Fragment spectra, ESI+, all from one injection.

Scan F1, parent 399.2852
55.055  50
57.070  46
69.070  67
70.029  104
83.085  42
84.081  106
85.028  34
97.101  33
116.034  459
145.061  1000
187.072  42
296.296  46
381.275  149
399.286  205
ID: Ion formula C21H39N2O5+; adduct and structure open. Likely class: Carboxylic acids and derivatives. Confidence 0.92. Retention time: 434 s.
Peaks:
  m/z 55.055 C4H7+
  m/z 57.070 C4H9+
  m/z 69.070 C5H9+
  m/z 70.029 C3H4NO+
  m/z 83.085 C6H11+
  m/z 84.081 C5H10N+
  m/z 116.034 C4H6NO3+
  m/z 145.061 C5H9N2O3+
  m/z 187.072 C7H11N2O4+
  m/z 296.296 C19H38NO+
  m/z 381.275 C21H37N2O4+ (loss of H2O)
  m/z 399.286 C21H39N2O5+ (precursor)

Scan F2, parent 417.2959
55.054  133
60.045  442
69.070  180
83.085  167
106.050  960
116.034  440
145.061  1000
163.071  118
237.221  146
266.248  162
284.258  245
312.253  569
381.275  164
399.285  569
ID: C21H41N2O6+; most likely C21H40N2O6 as [M+H]+. No structure assigned. Likely class: Carboxylic acids and derivatives. Confidence 0.98. Retention time: 436 s.
Peaks:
  m/z 55.054 C4H7+
  m/z 60.045 C2H6NO+
  m/z 69.070 C5H9+
  m/z 83.085 C6H11+
  m/z 106.050 C3H8NO3+
  m/z 116.034 C4H6NO3+
  m/z 145.061 C5H9N2O3+
  m/z 163.071 C5H11N2O4+
  m/z 237.221 C16H29O+
  m/z 266.248 C17H32NO+
  m/z 284.258 C17H34NO2+
  m/z 312.253 C18H34NO3+
  m/z 381.275 C21H37N2O4+ (loss of 2 H2O)
  m/z 399.285 C21H39N2O5+ (loss of H2O)
Structure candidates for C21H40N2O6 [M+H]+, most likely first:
  CCCCCCCCCCCCCC(O)CC(=O)NCC(=O)NC(CO)C(=O)O (in silico), p=0.15
  CC(C)CCCCCCCCCCC(O)CC(=O)NCC(=O)NC(CO)C(=O)O (in silico), p=0.06
  none of these, p=0.79

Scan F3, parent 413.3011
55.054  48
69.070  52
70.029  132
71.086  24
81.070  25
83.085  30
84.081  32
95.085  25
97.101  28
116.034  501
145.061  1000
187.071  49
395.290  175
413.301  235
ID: Ion formula C22H41N2O5+; adduct and structure open. Confidence 0.99. Retention time: 447 s.
Peaks:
  m/z 55.054 C4H7+
  m/z 69.070 C5H9+
  m/z 70.029 C3H4NO+
  m/z 116.034 C4H6NO3+
  m/z 145.061 C5H9N2O3+
  m/z 187.071 C7H11N2O4+
  m/z 395.290 C22H39N2O4+ (loss of H2O)
  m/z 413.301 C22H41N2O5+ (precursor)

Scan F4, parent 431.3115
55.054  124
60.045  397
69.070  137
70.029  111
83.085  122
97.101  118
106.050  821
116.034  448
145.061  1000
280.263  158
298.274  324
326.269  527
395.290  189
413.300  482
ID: C22H43N2O6+; most likely C22H42N2O6 as [M+H]+. No structure assigned. Likely class: Carboxylic acids and derivatives. Confidence 0.98. Retention time: 449 s.
Peaks:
  m/z 55.054 C4H7+
  m/z 60.045 C2H6NO+
  m/z 69.070 C5H9+
  m/z 70.029 C3H4NO+
  m/z 83.085 C6H11+
  m/z 97.101 C7H13+
  m/z 106.050 C3H8NO3+
  m/z 116.034 C4H6NO3+
  m/z 145.061 C5H9N2O3+
  m/z 280.263 C18H34NO+
  m/z 298.274 C18H36NO2+
  m/z 326.269 C19H36NO3+
  m/z 395.290 C22H39N2O4+ (loss of 2 H2O)
  m/z 413.300 C22H41N2O5+ (loss of H2O)
Structure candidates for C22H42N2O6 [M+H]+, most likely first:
  N-3-hydroxy-13-methyl-hexadecanoyl glycyl-serine, CC(C)CCCCCCCCCCCC(O)CC(=O)NCC(=O)NC(CO)C(=O)O, p=0.30
  CCCCCCCCCCCCCCC(O)CC(=O)NCC(=O)NC(CO)C(=O)O (in silico), p=0.03
  CCCC(C)CCCCCCCCCC(O)CC(=O)NCC(=O)NC(CO)C(=O)O, p=0.03
  none of these, p=0.64

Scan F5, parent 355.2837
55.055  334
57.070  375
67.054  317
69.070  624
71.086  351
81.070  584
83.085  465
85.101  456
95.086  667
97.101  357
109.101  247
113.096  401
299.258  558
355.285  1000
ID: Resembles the [M+H-H2O]+ spectrum of MG 16:1 (m/z 311.2581); the precursor differs by +C2H4O. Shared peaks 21, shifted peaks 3. That gives C21H39O4+. The scaffold is a hypothesis. Retention time: 450 s.
Peaks:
  m/z 55.055 C4H7+
  m/z 57.070 C4H9+
  m/z 67.054 C5H7+
  m/z 69.070 C5H9+
  m/z 71.086 C5H11+
  m/z 81.070 C6H9+
  m/z 83.085 C6H11+
  m/z 85.101 C6H13+
  m/z 95.086 C7H11+
  m/z 97.101 C7H13+
  m/z 109.101 C8H13+
  m/z 113.096 C7H13O+
  m/z 355.285 C21H39O4+ (precursor)

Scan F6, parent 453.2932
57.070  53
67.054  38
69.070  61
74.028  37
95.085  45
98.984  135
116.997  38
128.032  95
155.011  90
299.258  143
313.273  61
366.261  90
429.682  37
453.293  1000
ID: C22H42N2NaO6+; most likely C22H42N2O6 as [M+Na]+. No structure assigned. Another ion of the same compound would help confirm this. Confidence 0.93. Retention time: 453 s.
Peaks:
  m/z 57.070 C4H9+
  m/z 67.054 C5H7+
  m/z 69.070 C5H9+
  m/z 95.085 C7H11+
  m/z 128.032 C3H7NNaO3+
  m/z 299.258 C18H35O3+
  m/z 313.273 C19H37O3+
  m/z 366.261 C19H37NNaO4+ (loss of C3H5NO2)
  m/z 453.293 C22H42N2NaO6+ (precursor)

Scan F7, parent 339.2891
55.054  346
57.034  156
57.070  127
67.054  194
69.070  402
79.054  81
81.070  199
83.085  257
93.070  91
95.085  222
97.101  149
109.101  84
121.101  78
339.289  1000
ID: Ion formula C21H39O3+; adduct and structure open. Likely class: Glycerolipids. Possibly formed in the source. Confidence 1.00. Retention time: 455 s.
Peaks:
  m/z 55.054 C4H7+
  m/z 57.034 C3H5O+
  m/z 57.070 C4H9+
  m/z 67.054 C5H7+
  m/z 69.070 C5H9+
  m/z 79.054 C6H7+
  m/z 81.070 C6H9+
  m/z 83.085 C6H11+
  m/z 93.070 C7H9+
  m/z 95.085 C7H11+
  m/z 97.101 C7H13+
  m/z 109.101 C8H13+
  m/z 121.101 C9H13+
  m/z 339.289 C21H39O3+ (precursor)

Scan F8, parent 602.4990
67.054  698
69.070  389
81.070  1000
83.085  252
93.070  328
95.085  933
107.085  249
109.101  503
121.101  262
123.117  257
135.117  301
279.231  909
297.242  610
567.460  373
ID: Ion formula C34H68NO7+; adduct and structure open. Confidence 0.94. Retention time: 461 s.
Peaks:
  m/z 67.054 C5H7+
  m/z 69.070 C5H9+
  m/z 81.070 C6H9+
  m/z 83.085 C6H11+
  m/z 93.070 C7H9+
  m/z 95.085 C7H11+
  m/z 107.085 C8H11+
  m/z 109.101 C8H13+
  m/z 121.101 C9H13+
  m/z 123.117 C9H15+
  m/z 135.117 C10H15+
  m/z 279.231 C18H31O2+
  m/z 297.242 C18H33O3+
  m/z 567.460 C34H63O6+ (loss of H2O + NH3)

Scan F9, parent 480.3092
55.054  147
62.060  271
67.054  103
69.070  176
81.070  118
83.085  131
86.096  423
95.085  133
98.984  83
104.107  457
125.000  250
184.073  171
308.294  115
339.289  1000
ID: Ion formula C23H47NO7P+; adduct and structure open. Likely class: Glycerophospholipids. Confidence 1.00. Retention time: 462 s.
Peaks:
  m/z 55.054 C4H7+
  m/z 62.060 C2H8NO+
  m/z 67.054 C5H7+
  m/z 69.070 C5H9+
  m/z 81.070 C6H9+
  m/z 83.085 C6H11+
  m/z 86.096 C5H12N+
  m/z 95.085 C7H11+
  m/z 98.984 H4O4P+
  m/z 104.107 C5H14NO+
  m/z 125.000 C2H6O4P+
  m/z 184.073 C5H15NO4P+
  m/z 339.289 C21H39O3+

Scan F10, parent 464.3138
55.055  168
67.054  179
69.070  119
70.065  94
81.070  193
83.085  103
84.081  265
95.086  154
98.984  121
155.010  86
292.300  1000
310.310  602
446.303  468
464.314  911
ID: C23H47NO6P+; most likely C23H46NO6P as [M+H]+. No structure assigned. Likely class: Glycerophospholipids. Confidence 0.96. Retention time: 463 s.
Peaks:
  m/z 55.055 C4H7+
  m/z 67.054 C5H7+
  m/z 69.070 C5H9+
  m/z 70.065 C4H8N+
  m/z 81.070 C6H9+
  m/z 83.085 C6H11+
  m/z 84.081 C5H10N+
  m/z 95.086 C7H11+
  m/z 98.984 H4O4P+
  m/z 155.010 C3H8O5P+
  m/z 292.300 C20H38N+
  m/z 310.310 C20H40NO+
  m/z 446.303 C23H45NO5P+ (loss of H2O)
  m/z 464.314 C23H47NO6P+ (precursor)
Structure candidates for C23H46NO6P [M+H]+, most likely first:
  CCCCCC=CCC=CCCCCCCCCNCCOP(=O)(O)OCC(O)CO (in silico), p=0.13
  none of these, p=0.87

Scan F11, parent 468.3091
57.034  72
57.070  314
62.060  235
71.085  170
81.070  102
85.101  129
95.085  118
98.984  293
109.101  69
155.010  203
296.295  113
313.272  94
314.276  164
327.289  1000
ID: Lipid: LPE 17:0 (C22H46NO7P, [M+H]+). The spectrum gives chain length, not branching or attachment site. Retention time: 464 s.
Peaks:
  m/z 57.034 C3H5O+
  m/z 57.070 C4H9+
  m/z 62.060 C2H8NO+
  m/z 71.085 C5H11+
  m/z 81.070 C6H9+
  m/z 85.101 C6H13+
  m/z 95.085 C7H11+
  m/z 98.984 H4O4P+
  m/z 109.101 C8H13+
  m/z 155.010 C3H8O5P+
  m/z 296.295 C19H38NO+
  m/z 327.289 C20H39O3+

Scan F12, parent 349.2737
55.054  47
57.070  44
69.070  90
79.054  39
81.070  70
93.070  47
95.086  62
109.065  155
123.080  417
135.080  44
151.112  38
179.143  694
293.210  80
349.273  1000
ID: Ion formula C22H37O3+; adduct and structure open. Likely class: Fatty Acyls. Confidence 1.00. Retention time: 464 s.
Peaks:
  m/z 55.054 C4H7+
  m/z 57.070 C4H9+
  m/z 69.070 C5H9+
  m/z 79.054 C6H7+
  m/z 81.070 C6H9+
  m/z 93.070 C7H9+
  m/z 95.086 C7H11+
  m/z 109.065 C7H9O+
  m/z 123.080 C8H11O+
  m/z 135.080 C9H11O+
  m/z 151.112 C10H15O+
  m/z 179.143 C12H19O+
  m/z 293.210 C18H29O3+ (loss of C4H8)
  m/z 349.273 C22H37O3+ (precursor)

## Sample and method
Organism or sample type: Mus musculus
MS platform: Q Exactive
Material: feces
Strain: C57BL/6J
Method: Q Exactive
Data set: Hyperglycemic Gut Antibiotic Resilience
Keywords: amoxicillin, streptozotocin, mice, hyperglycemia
